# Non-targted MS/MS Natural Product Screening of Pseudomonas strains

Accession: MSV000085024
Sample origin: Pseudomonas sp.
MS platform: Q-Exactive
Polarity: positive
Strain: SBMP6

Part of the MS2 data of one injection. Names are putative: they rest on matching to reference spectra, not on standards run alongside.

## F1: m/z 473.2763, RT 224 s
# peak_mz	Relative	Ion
86.097	38	C5H12N+
98.061	28	C5H8NO+
116.053	15
120.081	43	C8H10N+
126.055	27	C6H8NO2+
183.149	62	C10H19N2O+
211.144	51	C11H19N2O2+
217.133	63	C13H17N2O+
229.155	43	C11H21N2O3+
245.129	39	C14H17N2O2+
263.139	100	C14H19N2O3+
326.208	32	C16H28N3O4+
360.192	98	C19H26N3O4+
473.276	36	C25H37N4O5+ precursor
Likely formula C25H36N4O5 ([M+H]+, ion C25H37N4O5+).
Candidates for C25H36N4O5 [M+H]+, with the chance of each: CCC(C)C(NC(=O)C1CCCN1C(=O)C1CCCN1C(=O)C(N)Cc1ccccc1)C(=O)O (in silico) (0.08); CC(C)CC(NC(=O)C1CCCN1C(=O)C1CCCN1C(=O)C(N)Cc1ccccc1)C(=O)O (in silico) (0.03); none of these (0.89)

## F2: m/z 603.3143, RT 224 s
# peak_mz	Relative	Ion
86.097	20	C5H12N+
120.081	13	C8H10N+
127.087	10	C6H11N2O+
132.066	15	C5H10NO3+
155.082	100	C7H11N2O2+
172.108	25	C7H14N3O2+
177.102	11	C10H13N2O+
240.171	13	C12H22N3O2+
245.147	8
268.166	62	C13H22N3O3+
359.172	7	C18H23N4O4+
399.224	42	C18H31N4O6+
444.260	24
472.256	33	C24H34N5O5+
Likely formula C29H42N6O8 ([M+H]+, ion C29H43N6O8+).

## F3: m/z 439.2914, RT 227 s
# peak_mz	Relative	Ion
76.993	4
86.097	34	C5H12N+
98.061	17	C5H8NO+
126.055	14	C6H8NO2+
136.076	4
183.149	63	C10H19N2O+
195.113	4
211.144	66	C11H19N2O2+
229.155	95	C11H21N2O3+
307.940	4
307.967	4
307.995	3
326.207	100	C16H28N3O4+
439.292	20	C22H39N4O5+ precursor
Likely formula C22H38N4O5 ([M+H]+, ion C22H39N4O5+).
Candidates for C22H38N4O5 [M+H]+, with the chance of each: CC(C)CC(N)C(=O)N1CCCC1C(=O)N1CCCC1C(=O)NC(CC(C)C)C(=O)O (0.09); CCC(C)C(N)C(=O)N1CCCC1C(=O)N1CCCC1C(=O)NC(CC(C)C)C(=O)O (in silico) (0.07); CCC(C)C(NC(=O)C1CCCN1C(=O)C1CCCN1C(=O)C(N)CC(C)C)C(=O)O (in silico) (0.04); CCC(C)C(N)C(=O)N1CCCC1C(=O)N1CCCC1C(=O)NC(C(=O)O)C(C)CC (in silico) (0.04); none of these (0.76)

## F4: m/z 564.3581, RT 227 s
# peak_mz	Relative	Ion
87.044	11	C4H7O2+
89.060	100	C4H9O2+
131.070	4	C6H11O3+
133.086	71	C6H13O3+
159.123	1
177.112	19	C8H17O4+
193.885	1
221.138	4	C10H21O5+
283.175	3
307.951	2
307.979	2
547.331	8
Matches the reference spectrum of dodecaethylene glycol. Formula C24H50O13, ion [M+NH4]+, structure OCCOCCOCCOCCOCCOCCOCCOCCOCCOCCOCCOCCO.

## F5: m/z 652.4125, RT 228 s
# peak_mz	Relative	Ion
87.045	12	C4H7O2+
89.060	100	C4H9O2+
115.056	3
117.091	2	C6H13O2+
131.071	5	C6H11O3+
133.086	69	C6H13O3+
159.082	1
175.097	3	C8H15O4+
177.112	23	C8H17O4+
221.139	3	C10H21O5+
283.175	2
314.171	4
336.904	1
591.360	9
Tentative: HO-PEG14-OH (C28H58O15, [M+NH4]+), OCCOCCOCCOCCOCCOCCOCCOCCOCCOCCOCCOCCOCCOCCO, or a close isomer.

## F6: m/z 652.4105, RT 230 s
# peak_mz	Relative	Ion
87.045	14	C4H7O2+
89.060	100	C4H9O2+
115.056	2
117.091	2	C6H13O2+
131.070	4	C6H11O3+
133.086	67	C6H13O3+
175.097	2	C8H15O4+
177.112	19	C8H17O4+
217.119	4
221.139	2	C10H21O5+
314.170	7
453.767	2
572.811	2
591.358	10
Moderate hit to HO-PEG14-OH, OCCOCCOCCOCCOCCOCCOCCOCCOCCOCCOCCOCCOCCOCCO; C28H58O15 as [M+NH4]+. The formula is firmer than the structure.

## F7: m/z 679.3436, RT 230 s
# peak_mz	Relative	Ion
76.990	2
120.081	6	C8H10N+
136.076	16	C8H10NO+
173.092	100	C7H13N2O3+
217.134	38	C13H17N2O+
235.145	13	C13H19N2O2+
245.129	25	C14H17N2O2+
263.139	14
307.943	3
307.971	5
360.191	4
417.213	15	C21H29N4O5+
479.265	3
507.259	3
Likely formula C35H46N6O8 ([M+H]+, ion C35H47N6O8+).
Candidates for C35H46N6O8 [M+H]+, with the chance of each: CC(C)C(NC(=O)C(N)Cc1ccc(O)cc1)C(=O)N1CCCC1C(=O)NC(Cc1ccccc1)C(=O)N1CCCC1C(=O)NCC(=O)O (in silico) (0.18); CC(C)C(N)C(=O)NC(Cc1ccc(O)cc1)C(=O)N1CCCC1C(=O)NC(Cc1ccccc1)C(=O)N1CCCC1C(=O)NCC(=O)O (0.05); none of these (0.77)

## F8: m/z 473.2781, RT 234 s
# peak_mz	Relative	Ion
98.061	29	C5H8NO+
116.053	31
120.081	88	C8H10N+
169.134	41	C9H17N2O+
172.116	27
217.134	100	C13H17N2O+
229.155	99	C11H21N2O3+
245.129	73	C14H17N2O2+
263.139	30	C14H19N2O3+
277.155	47	C15H21N2O3+
326.208	58	C16H28N3O4+
360.191	30
374.209	33	C22H30O5+•
473.276	38	C25H37N4O5+ precursor
Likely formula C25H36N4O5 ([M+H]+, ion C25H37N4O5+).
Candidates for C25H36N4O5 [M+H]+, with the chance of each: CCC(C)C(NC(=O)C1CCCN1C(=O)C1CCCN1C(=O)C(N)Cc1ccccc1)C(=O)O (in silico) (0.08); CC(C)CC(NC(=O)C1CCCN1C(=O)C1CCCN1C(=O)C(N)Cc1ccccc1)C(=O)O (in silico) (0.03); none of these (0.89)

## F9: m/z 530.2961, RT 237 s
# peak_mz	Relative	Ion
120.081	14	C8H10N+
127.087	27	C6H11N2O+
155.082	33	C7H11N2O2+
217.134	4
229.155	100	C11H21N2O3+
257.819	3
263.139	3
284.140	5	C16H18N3O2+
302.150	10	C16H20N3O3+
530.296	7	C27H40N5O6+ precursor
Likely formula C27H39N5O6 ([M+H]+, ion C27H40N5O6+).
Candidates for C27H39N5O6 [M+H]+, with the chance of each: CCC(C)C(NC(=O)C1CCCN1C(=O)C(Cc1ccccc1)NC(=O)C1CCCN1C(=O)CN)C(=O)O (0.49); CC(C)CC(NC(=O)C1CCCN1C(=O)C(Cc1ccccc1)NC(=O)C1CCCN1C(=O)CN)C(=O)O (0.21); none of these (0.30)

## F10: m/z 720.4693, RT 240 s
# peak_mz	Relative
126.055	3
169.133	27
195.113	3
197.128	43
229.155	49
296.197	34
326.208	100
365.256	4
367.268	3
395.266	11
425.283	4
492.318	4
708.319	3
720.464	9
Unknown.

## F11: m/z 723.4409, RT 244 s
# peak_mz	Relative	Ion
76.986	7
87.045	21	C4H7O2+
89.060	100	C4H9O2+
133.086	52	C6H13O3+
147.993	5
163.960	6
177.112	7	C8H17O4+
268.119	6
307.938	13
307.968	13
307.999	6
667.911	6
Best structure, with high confidence: HO-PEG16-OH, OCCOCCOCCOCCOCCOCCOCCOCCOCCOCCOCCOCCOCCOCCOCCOCCO (C32H66O17, [M+H]+).
Candidates for C32H66O17 [M+H]+, with the chance of each: HO-PEG16-OH, OCCOCCOCCOCCOCCOCCOCCOCCOCCOCCOCCOCCOCCOCCOCCOCCO (0.92); none of these (0.08)

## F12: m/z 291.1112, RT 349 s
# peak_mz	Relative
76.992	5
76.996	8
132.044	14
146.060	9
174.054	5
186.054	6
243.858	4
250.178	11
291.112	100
Unassigned.

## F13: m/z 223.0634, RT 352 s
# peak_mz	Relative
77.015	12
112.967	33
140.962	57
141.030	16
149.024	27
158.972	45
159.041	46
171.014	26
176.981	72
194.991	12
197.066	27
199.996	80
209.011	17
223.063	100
Unknown.

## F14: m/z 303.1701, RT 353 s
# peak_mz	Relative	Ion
85.065	6	C5H9O+
90.977	3
130.065	4
132.081	5	C9H10N+
146.061	2
159.092	51	C10H11N2+
160.076	32	C10H10NO+
170.060	5	C11H8NO+
187.087	9	C11H11N2O+
188.071	8	C11H10NO2+
202.086	100	C12H12NO2+
219.113	34	C12H15N2O2+ (C5H8O lost)
243.149	16	C15H19N2O+ (C2H4O2 lost)
271.144	4	C16H19N2O2+ (CH4O lost)
The ion is C17H23N2O3+.

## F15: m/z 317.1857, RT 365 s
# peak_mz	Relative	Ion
95.086	15	C7H11+
118.065	3
130.065	7	C9H8N+
132.081	4	C9H10N+
144.081	3
146.060	15	C9H8NO+
159.092	41	C10H11N2+
170.060	2
187.086	3
188.071	100	C11H10NO2+
205.097	36	C11H13N2O2+
271.180	9
308.033	2
317.184	2	C18H25N2O3+ precursor
Likely formula C18H24N2O3 ([M+H]+, ion C18H25N2O3+).

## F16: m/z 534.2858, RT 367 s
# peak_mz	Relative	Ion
83.086	16	C6H11+
97.102	15	C7H13+
116.017	31	C4H6NOS+
144.011	21	C5H6NO2S+
162.022	69	C5H8NO3S+
191.180	11	C14H23+
209.190	100	C14H25O+
284.203	15
302.215	49	C16H32NO2S+
308.020	11
370.203	10
388.215	13
405.242	26	C19H37N2O5S+
459.250	13
Likely formula C24H43N3O8S ([M+H]+, ion C24H44N3O8S+).
Candidates for C24H43N3O8S [M+H]+, with the chance of each: CCCCCCCCCCCC(CC(=O)O)SCC(NC(=O)CCC(N)C(=O)O)C(=O)NCC(=O)O (in silico) (0.13); CCCCCCCCCCC(O)C(CC=O)SCC(NC(=O)CCC(N)C(=O)O)C(=O)NCC(=O)O (0.06); none of these (0.81)

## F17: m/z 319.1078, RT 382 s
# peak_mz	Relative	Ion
91.055	12	C7H7+
144.044	8	C9H6NO+
146.060	6	C9H8NO+
158.060	2
195.056	2
210.186	2
223.050	4
242.211	16
245.108	3
255.241	2
273.102	6	C18H13N2O+ (CH2O2 lost)
283.087	6	C19H11N2O+ (2 H2O lost)
301.097	100	C19H13N2O2+ (H2O lost)
319.108	49	C19H15N2O3+ precursor
The ion is C19H15N2O3+.

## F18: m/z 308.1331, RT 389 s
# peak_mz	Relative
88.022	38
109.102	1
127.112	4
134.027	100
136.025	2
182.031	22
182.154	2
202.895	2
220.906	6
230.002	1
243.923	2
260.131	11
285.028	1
Not annotated.

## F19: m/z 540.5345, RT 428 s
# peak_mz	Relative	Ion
81.071	1
83.086	1
85.102	1
88.076	10	C4H10NO+
95.086	1
102.092	8	C5H12NO+
256.263	61	C16H34NO+
274.274	4	C16H36NO2+
283.263	22	C18H35O2+
284.295	20	C18H38NO+
284.325	1
302.304	1
311.294	52	C20H39O2+
540.535	100	C34H70NO3+ precursor
The ion is C34H70NO3+.
